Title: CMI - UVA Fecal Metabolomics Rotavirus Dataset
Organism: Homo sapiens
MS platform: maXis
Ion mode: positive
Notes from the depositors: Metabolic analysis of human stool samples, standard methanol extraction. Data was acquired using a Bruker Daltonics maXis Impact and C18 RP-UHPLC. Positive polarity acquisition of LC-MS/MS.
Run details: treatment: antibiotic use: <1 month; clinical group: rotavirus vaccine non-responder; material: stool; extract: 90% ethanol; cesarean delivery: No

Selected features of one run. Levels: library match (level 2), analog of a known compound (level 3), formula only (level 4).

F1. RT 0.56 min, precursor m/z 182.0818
{91.0536, 30} C7H7+ loss of C2H5NO3
{95.0505, 8}
{113.9631, 6}
{119.0491, 26} C8H7O+ loss of CH5NO2
{123.0451, 35} C7H7O2+ loss of C2H5NO
{124.0477, 5}
{136.0759, 100} C8H10NO+ loss of CH2O2
{137.0803, 8}
{141.9598, 5}
{147.0431, 7}
{159.9695, 7}
{165.0546, 83} C9H9O3+ loss of NH3
{166.0571, 5}
{182.0811, 28} C9H12NO3+ precursor
Interpretation: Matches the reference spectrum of Tyrosine. Formula C9H11NO3, ion [M+H]+, structure OC(=O)C(N)Cc1ccc(O)cc1.

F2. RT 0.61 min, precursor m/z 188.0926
{82.0644, 12} C5H8N+
{83.0488, 10} C5H7O+
{100.0764, 8} C5H10NO+ loss of C3H4O3
{101.0593, 9} C5H9O2+ loss of C3H5NO2
{118.0858, 6} C5H12NO2+ loss of C3H2O2
{128.0714, 19} C6H10NO2+ loss of C2H4O2
{142.0878, 4}
{142.1238, 29}
{146.0821, 100} C6H12NO3+ loss of C2H2O
{147.0868, 5}
{170.0812, 5} C8H12NO3+ loss of H2O
{188.0923, 19} C8H14NO4+ precursor
Interpretation: Composition C8H14NO4+; not identified further. Estimated probability 1.00.

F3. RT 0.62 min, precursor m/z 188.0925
{82.0651, 16} C5H8N+
{83.0489, 6} C5H7O+
{100.0761, 7} C5H10NO+ loss of C3H4O3
{101.0598, 13} C5H9O2+ loss of C3H5NO2
{118.0857, 8} C5H12NO2+ loss of C3H2O2
{128.0706, 28} C6H10NO2+ loss of C2H4O2
{142.1222, 26}
{146.0818, 100} C6H12NO3+ loss of C2H2O
{147.0838, 7}
{170.0821, 5} C8H12NO3+ loss of H2O
{188.0919, 26} C8H14NO4+ precursor
Interpretation: Composition C8H14NO4+; not identified further. Estimated probability 1.00.

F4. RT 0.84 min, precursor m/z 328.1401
{85.0633, 9}
{105.0313, 12}
{119.0508, 10}
{123.0456, 28}
{136.0759, 24} C8H10NO+
{145.0764, 12}
{146.0603, 11} C9H8NO+
{149.0601, 37} C9H9O2+
{165.0553, 10} C9H9O3+
{178.0936, 13}
{192.1036, 18}
{210.0760, 24} C10H12NO4+
{220.1001, 10}
{228.1084, 15} C7H18NO7+
{264.1281, 21}
{268.1148, 11}
{282.1377, 8}
{292.1173, 53} C15H18NO5+ loss of 2 H2O
{293.1239, 18}
{310.1296, 100} C15H20NO6+ loss of H2O
{311.1416, 28}
{328.1388, 8} C15H22NO7+ precursor
Interpretation: Composition C15H22NO7+; not identified further. Estimated probability 0.99.

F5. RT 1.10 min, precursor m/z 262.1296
{82.0656, 6} C5H8N+
{82.9809, 5}
{83.0476, 6}
{86.0964, 6} C5H12N+
{87.0311, 7}
{99.0443, 20} C5H7O2+
{100.0742, 24}
{101.0587, 10}
{105.0316, 5}
{118.0868, 16} C5H12NO2+
{128.0707, 30} C6H10NO2+
{128.1083, 5}
{146.0815, 100} C6H12NO3+
{147.0810, 8} C10H11O+
{156.1127, 5}
{186.9757, 5}
{200.1281, 26} C10H18NO3+ loss of CH2O3
{218.1422, 7}
{223.0530, 4}
{228.1223, 7}
{244.1227, 20}
{246.1325, 12}
Interpretation: Composition C11H20NO6+; not identified further. Estimated probability 0.97.

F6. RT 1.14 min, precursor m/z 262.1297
{82.0643, 17} C5H8N+
{83.0462, 6}
{86.0956, 4} C5H12N+
{99.0441, 4} C5H7O2+
{100.0752, 17} C5H10NO+
{118.0856, 18} C5H12NO2+
{128.0709, 38} C6H10NO2+
{131.0001, 4}
{146.0818, 100} C6H12NO3+
{193.0068, 5}
{200.1284, 16} C10H18NO3+ loss of CH2O3
{214.1447, 7}
{218.1431, 6}
{228.1227, 5}
{243.1401, 7}
{244.1193, 27} C11H18NO5+ loss of H2O
{245.1218, 8}
{246.1347, 17}
{262.1285, 5} C11H20NO6+ precursor
Interpretation: Composition C11H20NO6+; not identified further. Estimated probability 0.97.

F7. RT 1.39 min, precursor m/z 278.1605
{86.0959, 6} C5H12N+
{87.0316, 4}
{128.1073, 4} C7H14NO+
{145.0736, 9}
{214.1449, 39} C11H20NO3+ loss of CH2O2 + H2O
{215.1492, 6}
{232.1548, 14} C11H22NO4+ loss of CH2O2
{242.1410, 35}
{243.1427, 5}
{260.1505, 100} C12H22NO5+ loss of H2O
{261.1532, 13}
Interpretation: Ion C12H24NO6+, likely [M+H]+ of C12H23NO6; structure open. Estimated probability 0.99.

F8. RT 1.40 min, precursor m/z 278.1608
{86.0965, 8} C5H12N+
{87.0314, 5}
{88.0392, 4} C3H6NO2+
{140.1075, 5} C8H14NO+
{145.0736, 10}
{196.1341, 6} C11H18NO2+ loss of CH6O4
{214.1447, 43} C11H20NO3+ loss of CH2O2 + H2O
{215.1478, 6}
{232.1561, 11}
{242.1407, 34}
{243.1450, 5}
{260.1502, 100} C12H22NO5+ loss of H2O
{261.1565, 12}
Interpretation: Ion C12H24NO6+, likely [M+H]+ of C12H23NO6; structure open. Estimated probability 0.99.

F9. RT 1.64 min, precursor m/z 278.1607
{86.0970, 8} C5H12N+
{87.0307, 9}
{88.0383, 4}
{140.1065, 5} C8H14NO+
{145.0739, 14}
{214.1448, 44} C11H20NO3+ loss of CH2O2 + H2O
{215.1485, 7}
{232.1557, 11} C11H22NO4+ loss of CH2O2
{242.1399, 41} C12H20NO4+ loss of 2 H2O
{243.1423, 6}
{260.1501, 100} C12H22NO5+ loss of H2O
{261.1533, 12}
Interpretation: Ion C12H24NO6+, likely [M+H]+ of C12H23NO6; structure open. Estimated probability 0.99.

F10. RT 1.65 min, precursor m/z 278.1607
{86.0965, 8} C5H12N+
{87.0315, 8}
{88.0386, 5} C3H6NO2+
{140.1084, 5}
{145.0731, 14}
{214.1450, 40} C11H20NO3+ loss of CH2O2 + H2O
{215.1479, 4}
{232.1565, 13}
{242.1390, 40} C12H20NO4+ loss of 2 H2O
{243.1440, 5}
{260.1508, 100} C12H22NO5+ loss of H2O
{261.1545, 12}
Interpretation: Ion C12H24NO6+, likely [M+H]+ of C12H23NO6; structure open. Estimated probability 0.99.

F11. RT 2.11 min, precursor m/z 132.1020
{75.0236, 10}
{83.9361, 8}
{84.9579, 15}
{86.0600, 9} C4H8NO+ loss of C2H6O
{86.0965, 100} C5H12N+ loss of CH2O2
{86.1209, 4}
{89.9406, 9}
{106.0699, 10}
{115.0652, 11}
{128.9897, 10}
{132.1007, 37} C6H14NO2+ precursor
Interpretation: Ion C6H14NO2+, likely [M+H]+ of C6H13NO2; structure open. Estimated probability 0.94.
Candidates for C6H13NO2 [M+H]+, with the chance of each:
38% Leucine, CC(C)CC(N)C(=O)O
8% Isoleucine, CCC(C)C(N)C(=O)O
54% not listed

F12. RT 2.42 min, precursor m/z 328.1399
{83.0493, 7} C5H7O+
{83.0606, 8}
{87.0428, 8}
{112.0857, 7}
{120.0799, 13}
{130.0660, 9} C9H8N+
{132.0812, 24} C9H10N+
{140.0711, 8} C7H10NO2+
{149.0603, 20} C9H9O2+
{161.0728, 10}
{166.0872, 20} C9H12NO2+
{178.0887, 11}
{183.0528, 25} C8H9NO4+•
{215.1325, 8}
{244.0973, 14} C14H14NO3+ loss of CH8O4
{246.1148, 7}
{264.1225, 19} C14H18NO4+ loss of CH2O2 + H2O
{292.1195, 37} C15H18NO5+ loss of 2 H2O
{293.1220, 7}
{310.1295, 100} C15H20NO6+ loss of H2O
{311.1327, 22}
{328.1425, 10} C15H22NO7+ precursor
Interpretation: Ion C15H22NO7+, likely [M+H]+ of C15H21NO7; structure open. Estimated probability 0.91.
Candidates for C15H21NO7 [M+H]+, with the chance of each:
14% O=CC(NC(Cc1ccccc1)C(=O)O)C(O)C(O)C(O)CO
86% not listed

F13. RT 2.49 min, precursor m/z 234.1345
{82.0648, 55} C5H8N+
{83.0487, 15} C5H7O+
{86.0617, 11}
{100.0757, 39} C5H10NO+
{102.0571, 19}
{110.0595, 7} C6H8NO+
{118.0871, 11} C5H12NO2+
{120.0801, 7} C8H10N+
{128.0705, 76} C6H10NO2+
{129.0757, 10}
{129.0894, 11}
{142.0866, 40} C7H12NO2+ loss of C3H8O3
{146.0816, 100} C6H12NO3+ loss of C4H8O2
{156.1021, 60} C8H14NO2+ loss of C2H6O3
{157.1074, 13}
{160.0969, 10} C7H14NO3+ loss of C3H6O2
{170.0822, 17} C8H12NO3+ loss of C2H8O2
{174.1136, 19} C8H16NO3+ loss of C2H4O2
{188.0945, 40}
{192.1223, 16}
{215.1323, 9}
{216.1255, 40}
Interpretation: Ion C10H20NO5+, likely [M+H]+ of C10H19NO5; structure open. Class: Carboxylic acids and derivatives. Estimated probability 0.98.

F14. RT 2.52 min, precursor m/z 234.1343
{82.0648, 73} C5H8N+
{83.0495, 38} C5H7O+
{85.0638, 11}
{100.0761, 33} C5H10NO+
{101.0603, 14} C5H9O2+
{101.0776, 9}
{102.0547, 10} C4H8NO2+
{110.0600, 6} C6H8NO+
{118.0866, 12} C5H12NO2+
{128.0708, 76} C6H10NO2+
{142.0869, 41} C7H12NO2+ loss of C3H8O3
{146.0822, 83} C6H12NO3+ loss of C4H8O2
{147.0852, 11}
{156.1024, 100} C8H14NO2+ loss of C2H6O3
{157.1039, 6}
{170.0842, 22}
{174.1131, 13} C8H16NO3+ loss of C2H4O2
{188.0923, 54} C8H14NO4+ loss of C2H6O
{189.0892, 6}
{192.0849, 6}
{192.1228, 16} C8H18NO4+ loss of C2H2O
{216.1221, 35}
Interpretation: Ion C10H20NO5+, likely [M+H]+ of C10H19NO5; structure open. Estimated probability 0.99.

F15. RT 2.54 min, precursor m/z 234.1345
{82.0643, 77} C5H8N+
{83.0485, 46} C5H7O+
{86.0593, 9} C4H8NO+
{100.0763, 49} C5H10NO+
{101.0588, 31}
{102.0555, 20} C4H8NO2+
{111.0453, 12}
{118.0863, 20} C5H12NO2+
{124.0779, 10}
{128.0703, 50} C6H10NO2+
{128.1093, 9}
{129.0749, 11}
{142.0865, 67} C7H12NO2+ loss of C3H8O3
{146.0818, 100} C6H12NO3+ loss of C4H8O2
{152.0711, 8} C8H10NO2+ loss of C2H10O3
{156.1031, 94} C8H14NO2+ loss of C2H6O3
{170.0833, 17}
{174.1119, 21} C8H16NO3+ loss of C2H4O2
{188.0924, 38} C8H14NO4+ loss of C2H6O
{192.1234, 28} C8H18NO4+ loss of C2H2O
{216.1238, 25} C10H18NO4+ loss of H2O
{216.1595, 20}
Interpretation: Ion C10H20NO5+, likely [M+H]+ of C10H19NO5; structure open. Estimated probability 0.98.

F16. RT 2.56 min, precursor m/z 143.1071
{83.0483, 6} C5H7O+ loss of C3H8O
{83.0856, 11} C6H11+ loss of C2H4O2
{85.0646, 36} C5H9O+ loss of C3H6O
{97.1007, 27} C7H13+ loss of CH2O2
{107.0854, 36} C8H11+ loss of 2 H2O
{125.0964, 94} C8H13O+ loss of H2O
{126.0993, 6}
{143.1071, 100} C8H15O2+ precursor
Interpretation: Ion C8H15O2+, likely [M+H]+ of C8H14O2; structure open. Estimated probability 0.80.

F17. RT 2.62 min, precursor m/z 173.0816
{81.0694, 5} C6H9+ loss of C2H4O4
{83.0491, 44} C5H7O+ loss of C3H6O3
{84.0513, 5}
{99.0439, 100} C5H7O2+ loss of C3H6O2
{99.0811, 6} C6H11O+ loss of C2H2O3
{100.0465, 6}
{101.0596, 6} C5H9O2+ loss of C3H4O2
{127.0396, 34} C6H7O3+ loss of C2H6O
{127.0758, 15} C7H11O2+ loss of CH2O2
Interpretation: Ion C8H13O4+, likely [M+H]+ of C8H12O4; structure open. Estimated probability 0.91.

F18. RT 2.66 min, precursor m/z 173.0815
{81.0343, 5} C5H5O+ loss of C3H8O3
{83.0488, 19} C5H7O+ loss of C3H6O3
{99.0437, 100} C5H7O2+ loss of C3H6O2
{100.0492, 5}
{101.0588, 6}
{126.0920, 12}
{127.0396, 13} C6H7O3+ loss of C2H6O
{127.0763, 73} C7H11O2+ loss of CH2O2
{128.0802, 4}
Interpretation: Ion C8H13O4+, likely [M+H]+ of C8H12O4; structure open. Estimated probability 0.93.

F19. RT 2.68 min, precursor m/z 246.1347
{86.0235, 32} C3H4NO2+
{86.0965, 14} C5H12N+
{99.0805, 6} C6H11O+
{104.0328, 4}
{132.0293, 100} C4H6NO4+
{200.1289, 18} C10H18NO3+ loss of CH2O2
{246.1353, 8} C11H20NO5+ precursor
Interpretation: Ion C11H20NO5+, likely [M+H]+ of C11H19NO5; structure open. Estimated probability 0.99.
Candidates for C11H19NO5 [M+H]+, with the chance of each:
20% CCCCCC(=O)CC(NCC(=O)O)C(=O)O (in silico)
80% not listed

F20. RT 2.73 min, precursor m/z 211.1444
{82.0656, 12} C5H8N+
{84.0814, 12} C5H10N+
{94.0636, 3}
{95.0552, 1}
{99.0438, 2} C5H7O2+
{105.0693, 3} C8H9+
{107.0853, 2} C8H11+
{120.0808, 2} C8H10N+ loss of C3H9NO2
{130.0858, 6} C6H12NO2+ loss of C5H7N
{131.0858, 2} C10H11+ loss of CH8N2O2
{133.0872, 1}
{135.0820, 2}
{148.1124, 29} C10H14N+ loss of CH5NO2
{149.0579, 5}
{149.1173, 5}
{150.1276, 2} C10H16N+ loss of CH3NO2
{165.1385, 2} C10H17N2+ loss of CH2O2
{166.1239, 11}
{167.1278, 1}
{169.1241, 2}
{194.1197, 3}
{211.1451, 100} C11H19N2O2+ precursor
Interpretation: Composition C11H19N2O2+; not identified further. Estimated probability 0.99.

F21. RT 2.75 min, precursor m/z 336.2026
{82.0646, 41} C5H8N+
{83.0485, 6} C5H7O+
{85.0640, 10} C5H9O+
{99.0442, 6} C5H7O2+
{100.0763, 16} C5H10NO+
{116.0695, 7}
{128.0685, 15}
{128.1067, 14} C7H14NO+
{129.0913, 7} C7H13O2+
{134.0819, 7} C5H12NO3+
{146.1171, 6} C7H16NO2+
{156.1027, 100} C8H14NO2+
{157.1053, 7}
{174.1132, 50} C8H16NO3+
{175.1161, 6}
{185.1175, 8} C10H17O3+
{192.1212, 10}
{220.1559, 27}
{272.1501, 20} C13H22NO5+ loss of C2H8O2
{290.1610, 39} C13H24NO6+ loss of C2H6O
{318.1911, 27} C15H28NO6+ loss of H2O
{319.1982, 6}
Interpretation: Level 4: C15H29NO7 | [M+H]+.

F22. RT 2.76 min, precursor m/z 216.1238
{82.0648, 56} C5H8N+
{83.0486, 7} C5H7O+
{85.0643, 11} C5H9O+
{100.0757, 12} C5H10NO+
{111.0794, 6}
{124.0763, 5} C7H10NO+ loss of C3H8O3
{128.0708, 100} C6H10NO2+ loss of C4H8O2
{128.1066, 33} C7H14NO+ loss of C3H4O3
{129.0757, 5}
{129.0912, 12} C7H13O2+ loss of C3H5NO2
{142.0864, 28} C7H12NO2+ loss of C3H6O2
{146.1189, 9}
{170.0819, 11} C8H12NO3+ loss of C2H6O
{170.1174, 5} C9H16NO2+ loss of CH2O2
{174.1135, 81} C8H16NO3+ loss of C2H2O
{175.1161, 5}
{216.1238, 37} C10H18NO4+ precursor
Interpretation: Composition C10H18NO4+; not identified further. Estimated probability 0.99.

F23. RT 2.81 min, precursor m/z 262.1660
{82.0648, 39} C5H8N+
{83.0492, 12} C5H7O+
{100.0758, 14} C5H10NO+
{124.0763, 5} C7H10NO+
{128.0714, 10} C6H10NO2+
{142.0870, 24} C7H12NO2+
{152.0719, 5}
{156.1023, 100} C8H14NO2+
{157.0877, 10}
{157.1035, 9}
{170.0797, 5}
{174.1129, 8} C8H16NO3+ loss of C4H8O2
{185.1187, 13}
{216.1241, 49} C10H18NO4+ loss of C2H6O
{217.1285, 5}
{244.1558, 6} C12H22NO4+ loss of H2O
Interpretation: Ion C12H24NO5+, likely [M+H]+ of C12H23NO5; structure open. Estimated probability 1.00.

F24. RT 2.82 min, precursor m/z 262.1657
{82.0648, 54} C5H8N+
{83.0485, 14} C5H7O+
{85.0650, 5} C5H9O+
{100.0755, 20} C5H10NO+
{110.0600, 5} C6H8NO+
{128.0705, 10} C6H10NO2+
{129.0550, 4} C6H9O3+
{129.0919, 5} C7H13O2+
{142.0864, 22} C7H12NO2+
{152.0711, 4}
{156.1025, 100} C8H14NO2+
{157.0866, 6} C8H13O3+
{157.1042, 6}
{170.0826, 4}
{174.1132, 7} C8H16NO3+ loss of C4H8O2
{185.1170, 9} C10H17O3+ loss of C2H7NO2
{216.1241, 34} C10H18NO4+ loss of C2H6O
Interpretation: Ion C12H24NO5+, likely [M+H]+ of C12H23NO5; structure open. Estimated probability 1.00.

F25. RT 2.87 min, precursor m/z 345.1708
{85.0285, 47} C4H5O2+
{94.0406, 7}
{99.0417, 7}
{105.0326, 8}
{109.0650, 7} C7H9O+
{121.1027, 6}
{122.0363, 20} C7H6O2+•
{123.0439, 6} C7H7O2+
{131.0518, 8}
{133.0661, 28}
{137.0602, 100} C8H9O2+
{139.1108, 6}
{145.0662, 7}
{151.0757, 7} C9H11O2+
{163.0757, 50} C10H11O2+
{164.0787, 6}
{181.0520, 31}
{185.1213, 9}
{203.1310, 19}
{287.1513, 14}
{343.1612, 10}
{343.2213, 11}
Interpretation: Composition C20H25O5+; not identified further. Estimated probability 1.00.
Candidates, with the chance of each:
18% Secoisolariciresinol, COc1cc(CC(CO)C(CO)Cc2ccc(O)c(OC)c2)ccc1O as [M+H-H2O]+
10% 3,4-Divanillyltetrahydrofuran, COc1cc(CC2COCC2Cc2ccc(O)c(OC)c2)ccc1O as [M+H]+
4% C=CCC1CC2(C(C)Cc3ccc(OC)c(O)c3)OCOC2=CC1=O as [M+H]+
68% not listed
